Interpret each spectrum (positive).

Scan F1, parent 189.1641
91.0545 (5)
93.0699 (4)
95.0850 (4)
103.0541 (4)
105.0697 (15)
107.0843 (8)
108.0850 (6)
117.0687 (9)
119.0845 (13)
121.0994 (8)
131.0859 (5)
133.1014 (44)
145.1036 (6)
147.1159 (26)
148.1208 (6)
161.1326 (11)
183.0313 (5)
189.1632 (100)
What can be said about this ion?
Composition C14H21+; not identified further. Confidence 1.00. Observed at 321 s.
Fragment ions: 189.1632: C14H21+ precursor; 161.1326: C12H17+ loss of C2H4; 147.1159: C11H15+ loss of C3H6; 133.1014: C10H13+ loss of C4H8; 131.0859: C10H11+ loss of C4H10; 119.0845: C9H11+ loss of C5H10; 117.0687: C9H9+ loss of C5H12; 105.0697: C8H9+ loss of C6H12; 103.0541: C8H7+ loss of C6H14; 95.0850: C7H11+ loss of C7H10; 93.0699: C7H9+ loss of C7H12; 91.0545: C7H7+ loss of C7H14

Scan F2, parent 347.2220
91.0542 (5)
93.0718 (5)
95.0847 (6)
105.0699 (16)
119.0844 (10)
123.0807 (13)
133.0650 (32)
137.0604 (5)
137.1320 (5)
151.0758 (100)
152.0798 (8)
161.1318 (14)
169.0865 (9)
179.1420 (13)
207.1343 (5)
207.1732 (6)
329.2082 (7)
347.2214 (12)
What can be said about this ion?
Composition C21H31O4+; not identified further. Confidence 0.99. Observed at 295 s.
Fragment ions: 347.2214: C21H31O4+ precursor; 207.1732: C14H23O+; 179.1420: C12H19O+; 169.0865: C9H13O3+; 161.1318: C12H17+; 151.0758: C9H11O2+; 137.1320: C10H17+; 137.0604: C8H9O2+; 133.0650: C9H9O+; 123.0807: C8H11O+; 119.0844: C9H11+; 105.0699: C8H9+; 95.0847: C7H11+; 91.0542: C7H7+

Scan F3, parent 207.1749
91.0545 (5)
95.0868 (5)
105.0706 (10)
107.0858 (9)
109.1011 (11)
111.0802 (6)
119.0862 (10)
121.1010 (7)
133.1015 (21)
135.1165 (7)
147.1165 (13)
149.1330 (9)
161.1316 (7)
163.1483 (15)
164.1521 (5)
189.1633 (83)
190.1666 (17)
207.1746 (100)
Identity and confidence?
Composition C14H23O+; not identified further. Confidence 1.00. Observed at 321 s.
Fragment ions: 207.1746: C14H23O+ precursor; 189.1633: C14H21+ loss of H2O; 163.1483: C12H19+ loss of C2H4O; 161.1316: C12H17+ loss of C2H6O; 149.1330: C11H17+ loss of C3H6O; 147.1165: C11H15+ loss of C3H8O; 135.1165: C10H15+ loss of C4H8O; 133.1015: C10H13+ loss of C4H10O; 121.1010: C9H13+ loss of C5H10O; 119.0862: C9H11+ loss of C5H12O; 111.0802: C7H11O+ loss of C7H12; 109.1011: C8H13+ loss of C6H10O; 107.0858: C8H11+; 105.0706: C8H9+; 91.0545: C7H7+

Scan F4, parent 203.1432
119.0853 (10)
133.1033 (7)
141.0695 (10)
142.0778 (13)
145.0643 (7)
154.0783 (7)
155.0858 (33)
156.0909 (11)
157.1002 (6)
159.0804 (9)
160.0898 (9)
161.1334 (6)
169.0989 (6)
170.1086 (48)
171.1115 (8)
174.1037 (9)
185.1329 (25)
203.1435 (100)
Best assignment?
Composition C14H19O+; not identified further. Confidence 1.00. Observed at 314 s.
Fragment ions: 203.1435: C14H19O+ precursor; 185.1329: C14H17+ loss of H2O; 174.1037: C12H14O+•; 170.1086: C13H14+•; 161.1334: C12H17+ loss of C2H2O; 159.0804: C11H11O+ loss of C3H8; 157.1002: C12H13+ loss of C2H6O; 155.0858: C12H11+ loss of C2H8O; 145.0643: C10H9O+ loss of C4H10; 142.0778: C11H10+•; 141.0695: C11H9+ loss of C3H10O; 119.0853: C9H11+ loss of C5H8O

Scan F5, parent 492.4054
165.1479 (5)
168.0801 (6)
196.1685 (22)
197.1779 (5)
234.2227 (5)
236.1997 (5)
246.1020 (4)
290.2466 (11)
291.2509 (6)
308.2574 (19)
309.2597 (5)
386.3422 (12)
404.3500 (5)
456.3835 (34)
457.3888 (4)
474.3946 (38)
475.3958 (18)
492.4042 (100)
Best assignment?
Best ion formula, uncertain: C30H54NO4+. Confidence 0.84. Observed at 329 s.
Fragment ions: 492.4042: C30H54NO4+ precursor; 474.3946: C30H52NO3+ loss of H2O; 456.3835: C30H50NO2+ loss of 2 H2O; 404.3500: C26H46NO2+ loss of C4H8O2; 386.3422: C26H44NO+; 308.2574: C19H34NO2+; 291.2509: C16H35O4+; 290.2466: C19H32NO+; 236.1997: C15H26NO+; 234.2227: C16H28N+; 196.1685: C12H22NO+; 168.0801: C12H10N+

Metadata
Source: Cyanobacteria
MS platform: maXis
Title: Cyanobacteria Plate 32 33 34
